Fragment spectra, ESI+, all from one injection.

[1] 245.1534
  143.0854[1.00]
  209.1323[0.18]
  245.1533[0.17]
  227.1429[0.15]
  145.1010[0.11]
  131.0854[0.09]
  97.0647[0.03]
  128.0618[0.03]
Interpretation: The ion is C16H21O2+. (p = 1.00). RT = 247 s.
Assigned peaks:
245.1533 C16H21O2+ (precursor)
227.1429 C16H19O+ loss of H2O
209.1323 C16H17+ loss of 2 H2O
145.1010 C11H13+
143.0854 C11H11+
131.0854 C10H11+

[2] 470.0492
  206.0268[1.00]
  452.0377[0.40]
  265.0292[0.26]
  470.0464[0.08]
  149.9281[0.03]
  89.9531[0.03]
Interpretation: No annotation. RT = 337 s

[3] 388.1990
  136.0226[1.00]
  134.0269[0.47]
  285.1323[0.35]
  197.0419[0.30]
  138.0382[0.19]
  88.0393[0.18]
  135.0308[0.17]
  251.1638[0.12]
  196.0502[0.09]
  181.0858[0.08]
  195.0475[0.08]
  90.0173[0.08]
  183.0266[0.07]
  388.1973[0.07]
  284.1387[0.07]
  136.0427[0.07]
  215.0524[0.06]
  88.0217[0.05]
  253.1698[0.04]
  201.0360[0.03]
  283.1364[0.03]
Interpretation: No annotation. RT = 220 s

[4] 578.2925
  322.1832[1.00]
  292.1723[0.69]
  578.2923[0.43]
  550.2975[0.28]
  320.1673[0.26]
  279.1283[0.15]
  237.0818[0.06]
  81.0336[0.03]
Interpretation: Unknown. RT = 323 s

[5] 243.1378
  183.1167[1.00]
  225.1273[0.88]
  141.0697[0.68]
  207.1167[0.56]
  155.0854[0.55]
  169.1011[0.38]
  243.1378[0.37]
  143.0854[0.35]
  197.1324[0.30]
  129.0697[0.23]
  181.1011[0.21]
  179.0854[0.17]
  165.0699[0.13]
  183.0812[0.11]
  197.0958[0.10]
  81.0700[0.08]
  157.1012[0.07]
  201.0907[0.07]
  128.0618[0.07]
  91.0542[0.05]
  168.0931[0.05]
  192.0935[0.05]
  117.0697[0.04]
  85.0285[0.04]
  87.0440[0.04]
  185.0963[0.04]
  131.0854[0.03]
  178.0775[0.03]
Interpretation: The ion is C16H19O2+. (p = 1.00). RT = 244 s.
Chance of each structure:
6-[2-[(E)-3-hydroxybut-1-enyl]phenyl]hex-5-enoic acid, CC(O)C=Cc1ccccc1C=CCCCC(=O)O as [M+H-H2O]+: 38%
O=C1CCC2(O1)C1CCC2Cc2ccccc2C1 as [M+H]+: 4%
O=C(O)CCC1(O)C2CCC1Cc1ccccc1C2 as [M+H-H2O]+: 3%
something else: 55%
Assigned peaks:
243.1378 C16H19O2+ (precursor)
225.1273 C16H17O+ loss of H2O
207.1167 C16H15+ loss of 2 H2O
201.0907 C13H13O2+ loss of C3H6
197.1324 C15H17+ loss of CH2O2
197.0958 C14H13O+ loss of C2H6O
183.1167 C14H15+ loss of C2H4O2
183.0812 C13H11O+ loss of C3H8O
181.1011 C14H13+ loss of C2H6O2
179.0854 C14H11+ loss of C2H8O2
169.1011 C13H13+ loss of C3H6O2
165.0699 C13H9+ loss of C3H10O2
157.1012 C12H13+ loss of C4H6O2
155.0854 C12H11+ loss of C4H8O2
143.0854 C11H11+
141.0697 C11H9+
129.0697 C10H9+
117.0697 C9H9+
91.0542 C7H7+
87.0440 C4H7O2+
85.0285 C4H5O2+
81.0700 C6H9+

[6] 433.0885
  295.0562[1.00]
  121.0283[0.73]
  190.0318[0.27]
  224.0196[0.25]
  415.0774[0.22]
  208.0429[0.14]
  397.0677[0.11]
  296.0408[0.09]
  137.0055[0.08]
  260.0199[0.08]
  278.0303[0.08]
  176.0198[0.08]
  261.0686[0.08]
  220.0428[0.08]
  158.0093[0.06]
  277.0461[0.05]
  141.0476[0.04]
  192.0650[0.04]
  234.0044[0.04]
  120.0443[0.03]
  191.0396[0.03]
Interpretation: Likely formula C20H20N2O5S2 ([M+H]+, ion C20H21N2O5S2+). (p = 0.98). RT = 288 s.
Assigned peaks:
415.0774 C20H19N2O4S2+ loss of H2O
397.0677 C20H17N2O3S2+ loss of 2 H2O
296.0408 C13H14NO3S2+
295.0562 C13H15N2O2S2+
278.0303 C13H12NO2S2+
277.0461 C13H13N2OS2+
261.0686 C13H13N2O2S+
260.0199 C13H10NOS2+
224.0196 C10H10NOS2+
220.0428 C11H10NO2S+
208.0429 C10H10NO2S+
192.0650 C10H10NO3+
190.0318 C10H8NOS+
176.0198 C6H10NOS2+
141.0476 C6H9N2S+
137.0055 C7H5OS+
121.0283 C7H5O2+

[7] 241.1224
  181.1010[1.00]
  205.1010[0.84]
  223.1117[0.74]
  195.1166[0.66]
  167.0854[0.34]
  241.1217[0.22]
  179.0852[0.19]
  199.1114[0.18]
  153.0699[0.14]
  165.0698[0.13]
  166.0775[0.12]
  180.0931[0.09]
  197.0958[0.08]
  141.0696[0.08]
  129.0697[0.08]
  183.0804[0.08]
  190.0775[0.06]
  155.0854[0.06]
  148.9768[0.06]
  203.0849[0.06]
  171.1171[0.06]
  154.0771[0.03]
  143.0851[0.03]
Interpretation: The ion is C16H17O2+. (p = 1.00). RT = 293 s.
Assigned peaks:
241.1217 C16H17O2+ (precursor)
223.1117 C16H15O+ loss of H2O
205.1010 C16H13+ loss of 2 H2O
199.1114 C14H15O+ loss of C2H2O
197.0958 C14H13O+ loss of C2H4O
195.1166 C15H15+ loss of CH2O2
183.0804 C13H11O+ loss of C3H6O
181.1010 C14H13+ loss of C2H4O2
179.0852 C14H11+ loss of C2H6O2
171.1171 C13H15+ loss of C3H2O2
167.0854 C13H11+ loss of C3H6O2
166.0775 C13H10+•
165.0698 C13H9+ loss of C3H8O2
155.0854 C12H11+ loss of C4H6O2
153.0699 C12H9+ loss of C4H8O2
141.0696 C11H9+
129.0697 C10H9+

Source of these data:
Organism or sample type: Pseudomonas
Mass spectrometer: Q Exactive
Fraction: 6
Project: Fractions Pseudomonas
